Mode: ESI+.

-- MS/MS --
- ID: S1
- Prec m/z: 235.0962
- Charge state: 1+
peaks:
(81.070, 13) "C6H9+";(95.049, 24) "C6H7O+";(123.044, 23) "C7H7O2+";
(125.060, 5) "C7H9O2+";(143.085, 6) "C11H11+";(155.070, 25) "C8H11O3+";
(157.101, 16) "C12H13+";(159.080, 7) "C11H11O+";(161.096, 11) "C11H13O+";
(175.076, 6) "C11H11O2+";(175.111, 36);(185.096, 19);
(189.091, 8) "C12H13O2+";(191.070, 48) "C11H11O3+";(203.106, 40);
(217.086, 24) "C13H13O3+";(217.121, 9);(235.096, 100) "C13H15O4+ (precursor)"
Interpretation: The ion is C13H15O4+. It comes off at 343 s.

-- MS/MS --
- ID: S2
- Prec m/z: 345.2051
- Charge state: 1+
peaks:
(95.051, 44);(105.072, 20);(107.087, 24);
(109.103, 21);(121.103, 28);(123.046, 66);
(141.056, 53);(145.103, 72);(147.119, 90);
(159.117, 38) "C12H15+";(187.148, 45) "C14H19+";(203.143, 21) "C14H19O+";
(205.158, 22) "C14H21O+";(287.164, 57) "C18H23O3+";(291.174, 21) "C21H23O+";
(309.184, 46) "C21H25O2+";(327.195, 100) "C21H27O3+";(345.205, 90) "C21H29O4+ (precursor)"
Interpretation: The ion is C21H29O4+. May be an in-source fragment. It comes off at 339 s.

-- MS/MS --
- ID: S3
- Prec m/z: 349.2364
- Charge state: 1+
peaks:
(81.070, 41) "C6H9+";(85.065, 14) "C5H9O+";(95.049, 24) "C6H7O+";
(95.085, 28) "C7H11+";(99.080, 15) "C6H11O+";(109.101, 38) "C8H13+";
(123.044, 36) "C7H7O2+";(135.117, 14) "C10H15+";(141.054, 32) "C7H9O3+";
(185.096, 15) "C13H13O+";(191.179, 14) "C14H23+";(203.106, 19) "C13H15O2+";
(209.190, 26) "C14H25O+";(221.117, 42) "C13H17O3+";(295.205, 16) "C21H27O+";
(313.215, 33) "C21H29O2+";(331.226, 42) "C21H31O3+";(349.236, 100) "C21H33O4+ (precursor)"
Interpretation: The ion is C21H33O4+. It comes off at 340 s.

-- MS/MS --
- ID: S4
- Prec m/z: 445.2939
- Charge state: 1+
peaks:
(67.054, 8) "C5H7+";(85.065, 31) "C5H9O+";(95.049, 9) "C6H7O+";
(113.059, 27) "C6H9O2+";(139.075, 8) "C8H11O2+";(267.174, 100) "C19H23O+";
(268.177, 12);(285.184, 22) "C19H25O2+";(297.221, 20) "C21H29O+";
(313.216, 11) "C21H29O2+";(351.231, 9) "C24H31O2+";(369.241, 16) "C24H33O3+";
(391.262, 18) "C27H35O2+";(409.273, 75) "C27H37O3+";(410.276, 14);
(427.283, 63) "C27H39O4+";(428.287, 10);(445.294, 56) "C27H41O5+ (precursor)"
Interpretation: The ion is C27H41O5+. It comes off at 340 s.

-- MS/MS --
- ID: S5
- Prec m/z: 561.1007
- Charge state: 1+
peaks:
(70.065, 11);(245.044, 20) "C13H9O5+";(271.060, 9) "C15H11O5+";
(273.039, 31) "C14H9O6+";(285.039, 16) "C15H9O6+";(325.034, 13) "C17H9O7+";
(451.082, 8);(453.097, 9) "C27H17O7+";(469.092, 13) "C27H17O8+";
(481.091, 37) "C28H17O8+";(497.086, 53) "C28H17O9+";(498.088, 9);
(499.101, 23) "C28H19O9+";(515.096, 16) "C28H19O10+";(525.081, 23) "C29H17O10+";
(543.091, 58) "C29H19O11+";(544.094, 9);(561.101, 100) "C29H21O12+ (precursor)"
Interpretation: The ion is best explained as C29H21O12+. It comes off at 335 s.

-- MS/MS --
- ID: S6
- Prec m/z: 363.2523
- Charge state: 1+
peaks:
(81.070, 47) "C6H9+";(85.065, 18) "C5H9O+";(95.049, 63) "C6H7O+";
(95.085, 31) "C7H11+";(99.080, 17) "C6H11O+";(107.085, 20) "C8H11+";
(109.101, 51) "C8H13+";(123.044, 92) "C7H7O2+";(125.059, 19) "C7H9O2+";
(155.070, 44) "C8H11O3+";(185.096, 17) "C13H13O+";(203.106, 20) "C13H15O2+";
(209.190, 31) "C14H25O+";(235.132, 36) "C14H19O3+";(313.215, 30) "C21H29O2+";
(331.226, 17) "C21H31O3+";(345.241, 23) "C22H33O3+";(363.253, 100) "C22H35O4+ (precursor)"
Interpretation: The ion is C22H35O4+. Class: Prenol lipids. It comes off at 342 s.

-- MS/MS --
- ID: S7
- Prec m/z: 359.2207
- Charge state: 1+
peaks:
(81.070, 22) "C6H9+";(95.049, 28) "C6H7O+";(95.085, 32) "C7H11+";
(107.085, 30) "C8H11+";(109.101, 32) "C8H13+";(123.044, 38) "C7H7O2+";
(145.101, 29) "C11H13+";(153.054, 22) "C8H9O3+";(159.117, 30) "C12H15+";
(187.148, 37) "C14H19+";(201.091, 32) "C13H13O2+";(205.158, 35) "C14H21O+";
(233.116, 22) "C14H17O3+";(299.200, 29) "C20H27O2+";(309.184, 34) "C21H25O2+";
(327.195, 26) "C21H27O3+";(341.210, 43) "C22H29O3+";(359.222, 100) "C22H31O4+ (precursor)"
Interpretation: The ion is C22H31O4+. It comes off at 342 s.

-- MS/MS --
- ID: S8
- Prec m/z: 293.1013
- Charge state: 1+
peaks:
(197.059, 3) "C13H9O2+";(201.091, 6) "C13H13O2+";(209.132, 3);
(211.075, 3) "C14H11O2+";(213.091, 5) "C14H13O2+";(229.086, 23) "C14H13O3+";
(231.101, 4) "C14H15O3+";(237.128, 4);(239.070, 7) "C15H11O3+";
(251.142, 5);(257.080, 100) "C15H13O4+";(258.084, 9);
(275.091, 33) "C15H15O5+";(275.178, 4);(293.102, 5) "C15H17O6+ (precursor)"
Interpretation: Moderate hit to Altenuene, COc1cc(O)c2c(c1)C1=CC(O)C(O)CC1(C)OC2=O; C15H16O6 as [M+H]+. The formula is firmer than the structure. It comes off at 338 s.

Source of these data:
Sample origin: Alternaria
Mass spectrometer: Q Exactive
Material: fungal culture extract
Time: 3 weeks
Method: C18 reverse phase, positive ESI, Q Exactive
Extract: ethyl acetate
Dataset: Chemical and Genetic Fungal Diversity
Tags: LCMS, ALTERNARIA
Repository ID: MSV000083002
